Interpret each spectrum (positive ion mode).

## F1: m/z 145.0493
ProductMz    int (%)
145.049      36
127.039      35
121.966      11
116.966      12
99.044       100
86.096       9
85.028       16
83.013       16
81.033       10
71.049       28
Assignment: Peaks explained: 127.039 C6H7O3+, 99.044 C5H7O2+, 83.013 C4H3O2+, 71.049 C4H7O+. The ion is C6H9O4+. (p = 1.00). RT = 163 s

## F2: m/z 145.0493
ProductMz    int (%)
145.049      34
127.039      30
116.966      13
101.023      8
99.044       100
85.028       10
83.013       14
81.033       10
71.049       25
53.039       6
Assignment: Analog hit: Monomethyl glutaric acid | COC(=O)CCCC(=O)O | [M+H-H2O]+ | delta +15.9949 | +O. That gives C6H9O4+. Treat the relationship as a lead only. RT = 157 s

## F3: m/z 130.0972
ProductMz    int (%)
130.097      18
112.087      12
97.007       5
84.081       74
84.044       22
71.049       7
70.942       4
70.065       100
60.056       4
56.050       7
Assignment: Peaks explained: 84.044 C4H6NO+, 70.065 C4H8N+. The ion is C5H12N3O+. (p = 0.98). RT = 164 s.
Candidates for C5H11N3O [M+H]+, with the chance of each: 4-guanidinobutanal, N=C(N)NCCCC=O (0.24); 2-hydroxypyrrolidine-1-carboximidamide, N=C(N)N1CCCC1O (0.04); other (0.72)

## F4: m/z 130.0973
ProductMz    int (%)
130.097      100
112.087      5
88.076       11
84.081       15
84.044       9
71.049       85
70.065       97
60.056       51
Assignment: Main product ions: 112.087 C5H10N3+, 88.076 C4H10NO+, 84.044 C4H6NO+, 71.049 C4H7O+, 70.065 C4H8N+. The ion is C5H12N3O+. (p = 1.00). RT = 157 s

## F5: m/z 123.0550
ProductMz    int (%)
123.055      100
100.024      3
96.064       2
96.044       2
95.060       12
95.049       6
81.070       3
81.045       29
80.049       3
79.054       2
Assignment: Fragment formulas: 95.060 C5H7N2+, 81.045 C4H5N2+, 80.049 C5H6N+. The ion is C6H7N2O+. (p = 1.00). RT = 166 s.
Candidates, with the chance of each: imidazole propionate, O=C(O)CCc1c[nH]cn1 as [M+H-H2O]+ (0.30); 2-Acetylpyrazine, CC(=O)c1cnccn1 as [M+H]+ (0.05); other (0.65)

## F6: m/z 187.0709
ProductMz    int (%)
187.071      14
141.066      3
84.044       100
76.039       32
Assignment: Assigned ions: 84.044 C4H6NO+, 76.039 C2H6NO2+. The ion is C7H11N2O4+. Class: Carboxylic acids and derivatives. (p = 1.00). RT = 178 s.
Candidates, with the chance of each: NC(CCC(=O)O)C(=O)NCC(=O)O as [M+H-H2O]+ (0.28); Pyroglutamylglycine, O=C(O)CNC(=O)C1CCC(O)=N1 as [M+H]+ (0.19); other (0.53)

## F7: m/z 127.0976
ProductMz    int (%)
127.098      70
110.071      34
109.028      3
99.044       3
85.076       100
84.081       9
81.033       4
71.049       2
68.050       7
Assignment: Fragment formulas: 110.071 C5H8N3+, 85.076 C4H9N2+, 68.050 C4H6N+. The ion is C5H11N4+. Class: Organonitrogen compounds. (p = 1.00). RT = 160 s

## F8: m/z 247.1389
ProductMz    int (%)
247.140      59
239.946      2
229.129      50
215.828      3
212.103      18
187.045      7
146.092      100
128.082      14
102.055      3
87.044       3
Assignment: Likely formula C9H18N4O4 ([M+H]+, ion C9H19N4O4+). Class: Carboxylic acids and derivatives. (p = 0.95). RT = 148 s

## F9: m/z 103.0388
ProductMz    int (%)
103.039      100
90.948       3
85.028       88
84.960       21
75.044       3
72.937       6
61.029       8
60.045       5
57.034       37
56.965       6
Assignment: Likely formula C4H6O3 ([M+H]+, ion C4H7O3+). (p = 0.99). RT = 188 s.
Candidates for C4H6O3 [M+H]+, with the chance of each: Acetoacetic acid, CC(=O)CC(=O)O (0.09); O=C1CC(O)CO1 (0.06); 3,4-dihydroxybut-3-en-2-one, CC(=O)C(O)=CO (0.05); other (0.80)

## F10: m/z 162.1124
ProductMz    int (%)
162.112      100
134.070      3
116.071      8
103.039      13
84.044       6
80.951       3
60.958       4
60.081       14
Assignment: Fragments: 116.071 C5H10NO2+, 103.039 C4H7O3+, 84.044 C4H6NO+, 60.081 C3H10N+. The ion is C7H16NO3+. (p = 1.00). RT = 196 s

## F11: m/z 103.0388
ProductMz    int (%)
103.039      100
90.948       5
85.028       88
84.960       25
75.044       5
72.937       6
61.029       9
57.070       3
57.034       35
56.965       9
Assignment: Fragments: 85.028 C4H5O2+, 61.029 C2H5O2+, 57.034 C3H5O+. Likely formula C4H6O3 ([M+H]+, ion C4H7O3+). (p = 0.98). RT = 202 s.
Candidates for C4H6O3 [M+H]+, with the chance of each: Acetoacetic acid, CC(=O)CC(=O)O (0.04); O=C1CC(O)CO1 (0.04); 3,4-dihydroxybut-3-en-2-one, CC(=O)C(O)=CO (0.04); other (0.88)

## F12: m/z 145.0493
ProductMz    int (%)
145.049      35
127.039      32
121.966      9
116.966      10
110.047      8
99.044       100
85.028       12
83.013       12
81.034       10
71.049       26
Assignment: Assigned ions: 127.039 C6H7O3+, 99.044 C5H7O2+, 83.013 C4H3O2+, 71.049 C4H7O+. The ion is C6H9O4+. (p = 1.00). RT = 190 s

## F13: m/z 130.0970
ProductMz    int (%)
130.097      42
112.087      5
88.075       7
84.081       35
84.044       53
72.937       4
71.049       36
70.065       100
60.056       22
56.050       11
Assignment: Peaks explained: 112.087 C5H10N3+, 88.075 C4H10NO+, 84.044 C4H6NO+, 71.049 C4H7O+, 70.065 C4H8N+, 56.050 C3H6N+. The ion is C5H12N3O+. (p = 0.98). RT = 150 s.
Candidates for C5H11N3O [M+H]+, with the chance of each: 4-guanidinobutanal, N=C(N)NCCCC=O (0.24); 2-hydroxypyrrolidine-1-carboximidamide, N=C(N)N1CCCC1O (0.04); other (0.72)

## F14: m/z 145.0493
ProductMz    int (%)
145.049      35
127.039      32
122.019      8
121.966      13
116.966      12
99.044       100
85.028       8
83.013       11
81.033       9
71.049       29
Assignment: Assigned ions: 127.039 C6H7O3+, 99.044 C5H7O2+, 83.013 C4H3O2+, 71.049 C4H7O+. The ion is C6H9O4+. (p = 1.00). RT = 183 s

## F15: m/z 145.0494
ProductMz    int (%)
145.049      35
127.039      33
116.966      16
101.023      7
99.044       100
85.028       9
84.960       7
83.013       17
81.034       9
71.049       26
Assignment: Main product ions: 127.039 C6H7O3+, 99.044 C5H7O2+, 85.028 C4H5O2+, 83.013 C4H3O2+, 81.034 C5H5O+, 71.049 C4H7O+. The ion is C6H9O4+. (p = 1.00). RT = 150 s

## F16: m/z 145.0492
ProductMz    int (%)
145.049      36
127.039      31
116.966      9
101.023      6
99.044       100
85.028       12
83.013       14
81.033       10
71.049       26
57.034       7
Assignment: Fragments: 127.039 C6H7O3+, 99.044 C5H7O2+, 85.028 C4H5O2+, 71.049 C4H7O+. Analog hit: Monomethyl glutaric acid | COC(=O)CCCC(=O)O | [M+H-H2O]+ | delta +15.9949 | +O. That gives C6H9O4+. The link is tentative. RT = 197 s

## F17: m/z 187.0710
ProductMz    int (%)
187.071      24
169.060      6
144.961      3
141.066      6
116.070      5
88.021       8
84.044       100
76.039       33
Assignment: Assigned ions: 169.060 C7H9N2O3+, 141.066 C6H9N2O2+, 84.044 C4H6NO+, 76.039 C2H6NO2+. The ion is C7H11N2O4+. Class: Carboxylic acids and derivatives. (p = 1.00). RT = 171 s.
Candidates, with the chance of each: NC(CCC(=O)O)C(=O)NCC(=O)O as [M+H-H2O]+ (0.28); Pyroglutamylglycine, O=C(O)CNC(=O)C1CCC(O)=N1 as [M+H]+ (0.19); other (0.53)

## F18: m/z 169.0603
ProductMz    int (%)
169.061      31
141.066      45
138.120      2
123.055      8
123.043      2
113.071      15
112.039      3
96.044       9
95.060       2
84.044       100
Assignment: Assigned ions: 141.066 C6H9N2O2+, 113.071 C5H9N2O+, 96.044 C5H6NO+, 84.044 C4H6NO+. Likely formula C7H8N2O3 ([M+H]+, ion C7H9N2O3+). (p = 0.71). RT = 175 s.
Candidates for C7H8N2O3 [M+H]+, with the chance of each: 3,7,8,8a-tetrahydro-2H-pyrrolo[1,2-a]pyrazine-1,4,6-trione, O=C1NCC(=O)N2C(=O)CCC12 (0.13); 4,7,8,8a-tetrahydropyrrolo[1,2-a]pyrazine-1,3,6-trione, O=C1CN2C(=O)CCC2C(=O)N1 (0.08); other (0.79)

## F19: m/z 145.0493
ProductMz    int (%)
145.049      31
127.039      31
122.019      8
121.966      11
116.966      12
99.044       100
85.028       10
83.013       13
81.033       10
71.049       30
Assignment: Peaks explained: 127.039 C6H7O3+, 99.044 C5H7O2+, 85.028 C4H5O2+, 83.013 C4H3O2+, 81.033 C5H5O+, 71.049 C4H7O+. The ion is C6H9O4+. (p = 1.00). RT = 177 s

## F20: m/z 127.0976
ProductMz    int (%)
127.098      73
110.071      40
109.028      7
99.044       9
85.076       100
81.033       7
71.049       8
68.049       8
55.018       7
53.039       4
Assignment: Fragment formulas: 110.071 C5H8N3+, 85.076 C4H9N2+, 68.049 C4H6N+. Likely formula C5H10N4 ([M+H]+, ion C5H11N4+). (p = 0.91). RT = 199 s.
Candidates for C5H10N4 [M+H]+, with the chance of each: 2-(3-cyanopropyl)guanidine, N#CCCCN=C(N)N (0.32); N=C(N)N1CCCC1=N (in silico) (0.06); 5-methyl-4,5-dihydropyrimidine-2,6-diamine, CC1CN=C(N)N=C1N (0.04); other (0.58)

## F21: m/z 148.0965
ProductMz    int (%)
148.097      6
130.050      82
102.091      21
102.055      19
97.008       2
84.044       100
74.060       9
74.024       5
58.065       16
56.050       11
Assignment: Assigned ions: 102.091 C5H12NO+, 102.055 C4H8NO2+, 84.044 C4H6NO+, 58.065 C3H8N+. The ion is C6H14NO3+. Class: Carboxylic acids and derivatives. (p = 1.00). RT = 195 s

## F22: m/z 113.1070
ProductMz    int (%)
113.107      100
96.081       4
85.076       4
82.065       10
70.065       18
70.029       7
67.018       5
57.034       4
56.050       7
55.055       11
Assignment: Fragments: 96.081 C6H10N+, 85.076 C4H9N2+, 82.065 C5H8N+, 70.065 C4H8N+, 56.050 C3H6N+, 55.055 C4H7+. Likely formula C6H12N2 ([M+H]+, ion C6H13N2+). (p = 0.97). RT = 152 s

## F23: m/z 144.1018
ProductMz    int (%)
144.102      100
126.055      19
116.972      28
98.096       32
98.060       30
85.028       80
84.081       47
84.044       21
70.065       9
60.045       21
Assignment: Main product ions: 98.096 C6H12N+, 85.028 C4H5O2+, 84.081 C5H10N+. The ion is C7H14NO2+. (p = 1.00). RT = 193 s

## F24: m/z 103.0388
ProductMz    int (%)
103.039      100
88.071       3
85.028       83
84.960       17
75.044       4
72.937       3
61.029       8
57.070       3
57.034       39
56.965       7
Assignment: Fragment formulas: 85.028 C4H5O2+, 75.044 C3H7O2+, 61.029 C2H5O2+, 57.034 C3H5O+. Likely formula C4H6O3 ([M+H]+, ion C4H7O3+). (p = 0.97). RT = 195 s.
Candidates for C4H6O3 [M+H]+, with the chance of each: Acetoacetic acid, CC(=O)CC(=O)O (0.04); O=C1CC(O)CO1 (0.04); 3,4-dihydroxybut-3-en-2-one, CC(=O)C(O)=CO (0.04); other (0.88)

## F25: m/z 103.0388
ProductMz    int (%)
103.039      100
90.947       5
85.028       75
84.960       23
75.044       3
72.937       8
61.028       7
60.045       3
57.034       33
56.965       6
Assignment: Fragment formulas: 85.028 C4H5O2+, 57.034 C3H5O+. Likely formula C4H6O3 ([M+H]+, ion C4H7O3+). (p = 0.98). RT = 175 s.
Candidates for C4H6O3 [M+H]+, with the chance of each: Acetoacetic acid, CC(=O)CC(=O)O (0.04); O=C1CC(O)CO1 (0.04); 3,4-dihydroxybut-3-en-2-one, CC(=O)C(O)=CO (0.04); other (0.88)

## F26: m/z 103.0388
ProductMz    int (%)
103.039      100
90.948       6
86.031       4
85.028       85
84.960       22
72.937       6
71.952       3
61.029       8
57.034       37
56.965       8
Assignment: Assigned ions: 85.028 C4H5O2+, 57.034 C3H5O+. Likely formula C4H6O3 ([M+H]+, ion C4H7O3+). (p = 0.99). RT = 169 s.
Candidates for C4H6O3 [M+H]+, with the chance of each: Acetoacetic acid, CC(=O)CC(=O)O (0.09); O=C1CC(O)CO1 (0.06); 3,4-dihydroxybut-3-en-2-one, CC(=O)C(O)=CO (0.05); other (0.80)

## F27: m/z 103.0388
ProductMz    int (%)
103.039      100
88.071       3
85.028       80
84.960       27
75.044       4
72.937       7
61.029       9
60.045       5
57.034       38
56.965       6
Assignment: Fragment formulas: 85.028 C4H5O2+, 61.029 C2H5O2+, 57.034 C3H5O+. Likely formula C4H6O3 ([M+H]+, ion C4H7O3+). (p = 0.98). RT = 182 s.
Candidates for C4H6O3 [M+H]+, with the chance of each: Acetoacetic acid, CC(=O)CC(=O)O (0.09); O=C1CC(O)CO1 (0.06); 3,4-dihydroxybut-3-en-2-one, CC(=O)C(O)=CO (0.05); other (0.80)

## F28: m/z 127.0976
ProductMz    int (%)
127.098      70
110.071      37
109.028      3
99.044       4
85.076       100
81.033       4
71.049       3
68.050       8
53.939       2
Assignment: Fragments: 110.071 C5H8N3+, 85.076 C4H9N2+, 68.050 C4H6N+. Likely formula C5H10N4 ([M+H]+, ion C5H11N4+). Class: Organonitrogen compounds. (p = 0.86). RT = 167 s.
Candidates for C5H10N4 [M+H]+, with the chance of each: 2-(3-cyanopropyl)guanidine, N#CCCCN=C(N)N (0.49); 5,6-dihydro-1H-pyridazine-2-carboximidamide, N=C(N)N1C=CCCN1 (0.04); other (0.47)

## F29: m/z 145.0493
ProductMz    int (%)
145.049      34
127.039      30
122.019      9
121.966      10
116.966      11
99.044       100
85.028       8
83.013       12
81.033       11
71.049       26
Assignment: The ion is C6H9O4+. (p = 1.00). RT = 170 s

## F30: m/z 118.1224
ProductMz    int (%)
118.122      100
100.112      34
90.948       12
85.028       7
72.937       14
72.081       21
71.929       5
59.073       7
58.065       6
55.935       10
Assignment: The ion is C6H16NO+. Class: Organonitrogen compounds. (p = 1.00). RT = 153 s.
Candidates for C6H15NO [M+H]+, with the chance of each: N,N-Diethylethanolamine, CCN(CC)CCO (0.33); other (0.67)

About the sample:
Organism or sample type: Homo sapiens
Material: serum (reference material SRM 909c)
Method: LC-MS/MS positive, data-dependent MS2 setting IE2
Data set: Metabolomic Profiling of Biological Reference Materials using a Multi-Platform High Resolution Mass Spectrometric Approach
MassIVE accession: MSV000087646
